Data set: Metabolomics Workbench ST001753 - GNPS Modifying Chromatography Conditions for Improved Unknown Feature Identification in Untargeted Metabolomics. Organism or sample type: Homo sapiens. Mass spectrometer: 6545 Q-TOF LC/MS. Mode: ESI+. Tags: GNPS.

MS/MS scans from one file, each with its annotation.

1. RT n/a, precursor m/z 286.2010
++++ > 70 %: 85.029 [C4H5O2+]
++ 10–30 %: 60.081 [C3H10N+] / 286.200 [C15H28NO4+ (precursor)]
+ ≤ 10 %: 97.101 [C7H13+] / 227.127 [C12H19O4+ (loss of C3H9N)]
Assignment: The ion is C15H28NO4+. Confidence 1.00.

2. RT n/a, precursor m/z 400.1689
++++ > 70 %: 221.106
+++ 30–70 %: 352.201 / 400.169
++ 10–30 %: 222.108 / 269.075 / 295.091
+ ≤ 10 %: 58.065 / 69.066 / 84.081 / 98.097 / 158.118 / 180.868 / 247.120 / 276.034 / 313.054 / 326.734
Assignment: No confident match or formula.

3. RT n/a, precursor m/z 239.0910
++++ > 70 %: 179.069 [C10H11O3+ (loss of C2H4O2)] / 193.085 [C11H13O3+ (loss of CH2O2)]
++ 10–30 %: 165.054 [C9H9O3+ (loss of C3H6O2)]
+ ≤ 10 %: 55.018 [C3H3O+] / 119.049 [C8H7O+] / 119.086 [C9H11+] / 147.079 / 149.094 / 175.075 [C11H11O2+ (loss of CH2O2 + H2O)] / 221.080 [C12H13O4+ (loss of H2O)]
Assignment: C12H15O5+; most likely C12H14O5 as [M+H]+. No structure assigned. Confidence 0.80.
Structure candidates for C12H14O5 [M+H]+, most likely first: 3-carboxy-4-methyl-5-propylene-2-furanpropanoic acid, CC=Cc1oc(CCC(=O)O)c(C(=O)O)c1C, p=40%; 3,4-dimethyl-5-carboxyethyl-2-furanacrylic acid, Cc1c(C=CC(=O)O)oc(CCC(=O)O)c1C, p=5%; none of these, p=55%

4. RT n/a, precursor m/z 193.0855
++++ > 70 %: 55.019 [C3H3O+] / 165.054 [C9H9O3+ (loss of C2H4)]
+++ 30–70 %: 43.018 [C2H3O+] / 69.034 / 91.054 [C7H7+] / 93.070 [C7H9+] / 105.070 [C8H9+ (loss of C3H4O3)] / 119.087 / 147.042 / 147.079 [C10H11O+ (loss of CH2O2)] / 175.074 [C11H11O2+ (loss of H2O)] / 193.086 [C11H13O3+ (precursor)]
++ 10–30 %: 44.023 / 77.038 [C6H5+] / 79.054 [C6H7+] / 84.961 / 107.048 [C7H7O+ (loss of C4H6O2)] / 121.064 [C8H9O+ (loss of C3H4O2)] / 123.043 [C7H7O2+ (loss of C4H6O)] / 131.022 / 131.086 [C10H11+ (loss of CH2O3)] / 137.061 / 149.095 [C10H13O+ (loss of CO2)] / 151.039 [C8H7O3+ (loss of C3H6)] / 165.089 / 178.061
+ ≤ 10 %: 56.966 / 81.033 [C5H5O+] / 99.005 / 128.062 / 139.036 / 148.088 / 150.067 / 151.086 / 157.064 [C11H9O+ (loss of 2 H2O)] / 175.037
Assignment: The ion is C11H13O3+. Confidence 0.99.

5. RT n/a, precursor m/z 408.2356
++++ > 70 %: 380.239 [C17H30N7O3+ (loss of CO)] / 408.234 [C18H30N7O4+ (precursor)]
++ 10–30 %: 157.108 [C6H13N4O+]
+ ≤ 10 %: 70.065 [C4H8N+] / 112.086 [C5H10N3+] / 115.086 [C5H11N2O+] / 169.107 [C7H13N4O+] / 195.112 [C10H15N2O2+] / 237.135 [C11H17N4O2+] / 252.135 [C12H18N3O3+] / 254.161 [C11H20N5O2+] / 349.184 / 351.213 [C16H27N6O3+ (loss of C2H3NO)] / 363.212 [C17H27N6O3+ (loss of CH3NO)] / 381.241 / 391.207 [C18H27N6O4+ (loss of NH3)]
Assignment: C18H30N7O4+; most likely C18H29N7O4 as [M+H]+. No structure assigned. Class: Carboxylic acids and derivatives. Confidence 0.96.
Structure candidates for C18H29N7O4 [M+H]+, most likely first: N=C(N)NCCCC1NC(=O)C2CCCN2C(=O)C2CCCN2C(=O)CNC1=O (in silico), p=14%; N=C(N)NCCCC1NC(=O)CNC(=O)C2CCCN2C(=O)C2CCCN2C1=O (in silico), p=5%; none of these, p=81%

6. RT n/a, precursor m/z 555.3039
++++ > 70 %: 555.303 [C27H39N8O5+ (precursor)]
+++ 30–70 %: 527.308 [C26H39N8O4+ (loss of CO)]
+ ≤ 10 %: 70.065 [C4H8N+] / 157.107 / 371.205 / 408.233 [C18H30N7O4+] / 510.280 [C26H36N7O4+ (loss of CH3NO)] / 528.309
Assignment: C27H39N8O5+; most likely C27H38N8O5 as [M+H]+. No structure assigned. Confidence 0.96.
Structure candidates for C27H38N8O5 [M+H]+, most likely first: N=C(N)NCCCC1NC(=O)C(Cc2ccccc2)NC(=O)CNC(=O)C2CCCN2C(=O)C2CCCN2C1=O (in silico), p=7%; N=C(N)NCCCC1NC(=O)C2CCCN2C(=O)C(Cc2ccccc2)NC(=O)CNC(=O)C2CCCN2C1=O (in silico), p=5%; N=C(N)NCCCC1NC(=O)C2CCCN2C(=O)CNC(=O)C2CCCN2C(=O)C(Cc2ccccc2)NC1=O (in silico), p=3%; none of these, p=85%

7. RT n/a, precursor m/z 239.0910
++++ > 70 %: 179.069 [C10H11O3+ (loss of C2H4O2)] / 193.085 [C11H13O3+ (loss of CH2O2)]
++ 10–30 %: 165.054 [C9H9O3+ (loss of C3H6O2)]
+ ≤ 10 %: 55.018 [C3H3O+] / 91.054 [C7H7+] / 93.069 [C7H9+] / 105.069 / 133.065 [C9H9O+] / 147.079 [C10H11O+ (loss of C2H4O4)] / 175.074 [C11H11O2+ (loss of CH2O2 + H2O)] / 221.080 [C12H13O4+ (loss of H2O)]
Assignment: C12H15O5+; most likely C12H14O5 as [M+H]+. No structure assigned. Confidence 0.80.
Structure candidates for C12H14O5 [M+H]+, most likely first: 3-carboxy-4-methyl-5-propylene-2-furanpropanoic acid, CC=Cc1oc(CCC(=O)O)c(C(=O)O)c1C, p=40%; 3,4-dimethyl-5-carboxyethyl-2-furanacrylic acid, Cc1c(C=CC(=O)O)oc(CCC(=O)O)c1C, p=5%; none of these, p=55%

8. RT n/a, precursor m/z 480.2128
++++ > 70 %: 285.123 [C16H17N2O3+] / 480.211 [C26H30N3O6+ (precursor)]
+++ 30–70 %: 194.080 [C10H12NO3+] / 357.158 [C23H21N2O2+]
++ 10–30 %: 286.125 / 287.137 [C13H21NO6+•] / 375.169 [C23H23N2O3+] / 385.155 [C24H21N2O3+ (loss of C2H9NO3)] / 417.179 [C25H25N2O4+ (loss of CH5NO2)] / 435.190 [C25H27N2O5+ (loss of CH3NO)] / 463.184 [C26H27N2O6+ (loss of NH3)]
+ ≤ 10 %: 166.087 [C9H12NO2+] / 227.114 / 267.114 / 403.166 / 436.194 / 445.179
Assignment: C26H30N3O6+; most likely C26H29N3O6 as [M+H]+. No structure assigned. Confidence 0.93.
Structure candidates for C26H29N3O6 [M+H]+, most likely first: C=CC1=C(C)C(=Cc2[nH]c(Cc3[nH]c(C=O)c(C)c3CCC(=O)O)c(CCC(=O)O)c2C)NC1=O, p=11%; C=CC1=C(C)C(=O)NC1=Cc1[nH]c(Cc2[nH]c(C=O)c(C)c2CCC(=O)O)c(CCC(=O)O)c1C, p=9%; none of these, p=80%

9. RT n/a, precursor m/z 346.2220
++++ > 70 %: 85.028 [C4H5O2+] / 185.117 [C10H17O3+] / 346.221 [C17H32NO6+ (precursor)]
++ 10–30 %: 60.081 [C3H10N+] / 139.112 [C9H15O+] / 144.102 [C7H14NO2+] / 269.139 [C14H21O5+ (loss of C3H11NO)]
+ ≤ 10 %: 86.033 / 111.115 / 121.100 / 241.146 / 258.028 / 298.061
Assignment: Level 3: CAR 10:1;O2 | C17H31NO6 | [M+H]+.

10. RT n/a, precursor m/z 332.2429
++++ > 70 %: 85.029 [C4H5O2+]
+++ 30–70 %: 332.243 [C17H34NO5+ (precursor)]
++ 10–30 %: 60.082 [C3H10N+] / 153.128 / 255.158 [C14H23O4+ (loss of C3H11NO)]
+ ≤ 10 %: 144.102 [C7H14NO2+] / 215.114
Assignment: CAR 10:0;O, C17H33NO5, [M+H]+; acylcarnitine by its class-specific fragments. Only the carbons, unsaturation and extra oxygens of the chain are known.

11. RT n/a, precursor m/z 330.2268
++++ > 70 %: 85.029 [C4H5O2+]
+++ 30–70 %: 330.226 [C17H32NO5+ (precursor)]
++ 10–30 %: 60.082 / 123.115 / 253.143 [C14H21O4+ (loss of C3H11NO)]
+ ≤ 10 %: 67.054 [C5H7+] / 109.101 [C8H13+] / 133.101 [C10H13+] / 141.127 [C9H17O+] / 151.111 [C10H15O+] / 157.049 [C7H9O4+] / 169.121 / 271.154 [C14H23O5+ (loss of C3H9N)]
Assignment: [M+H]+ of CAR 10:1;O, C17H31NO5 (rule-based lipid annotation).

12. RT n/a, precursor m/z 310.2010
++++ > 70 %: 85.028 [C4H5O2+] / 120.081 [C8H10N+]
+++ 30–70 %: 121.101 [C9H13+]
++ 10–30 %: 70.065 [C4H8N+] / 103.053 / 107.084 [C8H11+] / 121.084 / 167.104 / 251.126 / 310.201 [C17H28NO4+ (precursor)]
+ ≤ 10 %: 60.080 [C3H10N+] / 84.043 [C4H6NO+] / 84.082 / 86.031 / 91.050 / 103.036 / 113.059 [C6H9O2+] / 122.104 / 129.101 / 130.096 / 149.092 / 188.069 / 201.073 / 252.131 / 268.153 [C14H22NO4+ (loss of C3H6)]
Assignment: acylcarnitine; CAR 10:3; C17H27NO4; [M+H]+.

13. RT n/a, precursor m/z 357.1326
++++ > 70 %: 184.095 [C9H14NO3+] / 264.052 [C9H14NO6S+ (loss of C3H11NO2)]
+++ 30–70 %: 59.049 [C3H7O+] / 127.039 [C6H7O3+] / 185.081 [C9H13O4+]
++ 10–30 %: 55.018 [C3H3O+] / 57.034 [C3H5O+] / 124.075 [C7H10NO+] / 167.070 [C9H11O3+] / 188.982 / 206.012 / 224.022 [C6H10NO6S+]
+ ≤ 10 %: 43.018 / 71.013 / 79.053 / 99.007 [C4H3O3+] / 99.043 [C5H7O2+] / 107.048 [C7H7O+] / 109.027 / 121.063 / 125.058 / 138.020 / 144.067 / 149.058 / 157.084 / 166.087 / 176.003 / 178.018 / 186.079 / 204.030 / 246.041 / 247.240 / 265.054 / 282.062 / 322.088
Assignment: C12H21NO8S, seen as [M+NH4]+. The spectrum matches topiramate, CC1(C)OC2COC3(COS(N)(=O)=O)OC(C)(C)OC3C2O1 (MSI level 2). A positional isomer or stereoisomer could give the same spectrum.

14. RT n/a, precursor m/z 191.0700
++++ > 70 %: 163.075 [C10H11O2+ (loss of CO)]
+++ 30–70 %: 132.057 [C9H8O+•] / 191.069 [C11H11O3+ (precursor)]
++ 10–30 %: 105.070 [C8H9+ (loss of C3H2O3)] / 119.048 / 133.029 [C8H5O2+ (loss of C3H6O)] / 147.042 / 148.051 [C9H8O2+•]
+ ≤ 10 %: 57.935 / 79.053 [C6H7+] / 82.981 / 84.958 / 91.053 [C7H7+ benzyl/tropylium] / 92.061 / 95.086 / 102.971 / 103.054 [C8H7+ (loss of C3H4O3)] / 105.033 [C7H5O+ (loss of C4H6O2)] / 120.056 / 133.064 [C9H9O+ (loss of C2H2O2)] / 135.080 [C9H11O+ (loss of C2O2)] / 135.096 / 160.052 / 176.045
Assignment: Neutral formula C11H12O4 ([M+H-H2O]+); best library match 3,4-Dimethoxycinnamic acid, SMILES COc1ccc(C=CC(=O)O)cc1OC.

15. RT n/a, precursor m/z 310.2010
++++ > 70 %: 85.029 [C4H5O2+]
++ 10–30 %: 81.070 [C6H9+] / 121.100 [C9H13+] / 310.201 [C17H28NO4+ (precursor)]
+ ≤ 10 %: 60.081 [C3H10N+] / 79.054 [C6H7+] / 144.101 [C7H14NO2+] / 149.096 [C10H13O+] / 251.128 [C14H19O4+ (loss of C3H9N)]
Assignment: acylcarnitine; CAR 10:3; C17H27NO4; [M+H]+.

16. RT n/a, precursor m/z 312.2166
++++ > 70 %: 85.028 [C4H5O2+] / 123.116 [C9H15+]
+++ 30–70 %: 312.214 [C17H30NO4+ (precursor)]
++ 10–30 %: 60.081 [C3H10N+] / 93.070 [C7H9+] / 253.141
+ ≤ 10 %: 67.054 [C5H7+] / 81.069 [C6H9+] / 133.101 [C10H13+] / 144.101 [C7H14NO2+] / 151.112 [C10H15O+]
Assignment: Level 3: CAR 10:2 | C17H29NO4 | [M+H]+.

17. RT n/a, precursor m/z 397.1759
++++ > 70 %: 351.169 [C21H23N2O3+ (loss of CH2O2)]
++ 10–30 %: 190.086 [C11H12NO2+] / 397.174 [C22H25N2O5+ (precursor)]
+ ≤ 10 %: 352.174
Assignment: [M+H]+ of C22H24N2O5: Benazeprilat, O=C(O)CN1C(=O)C(NC(CCc2ccccc2)C(=O)O)CCc2ccccc21, or an isomer much like it. Class: Carboxylic acids and derivatives. Confidence 0.98.
Structure candidates for C22H24N2O5 [M+H]+, most likely first: Benazeprilat, O=C(O)CN1C(=O)C(NC(CCc2ccccc2)C(=O)O)CCc2ccccc21, p=98%; none of these, p=2%

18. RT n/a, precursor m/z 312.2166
++++ > 70 %: 85.028 [C4H5O2+]
+++ 30–70 %: 123.117 [C9H15+] / 253.143 [C14H21O4+ (loss of C3H9N)] / 312.216 [C17H30NO4+ (precursor)]
++ 10–30 %: 60.081 [C3H10N+]
+ ≤ 10 %: 59.073 / 69.033 [C4H5O+] / 81.070 [C6H9+] / 86.031
Assignment: Level 3: CAR 10:2 | C17H29NO4 | [M+H]+.
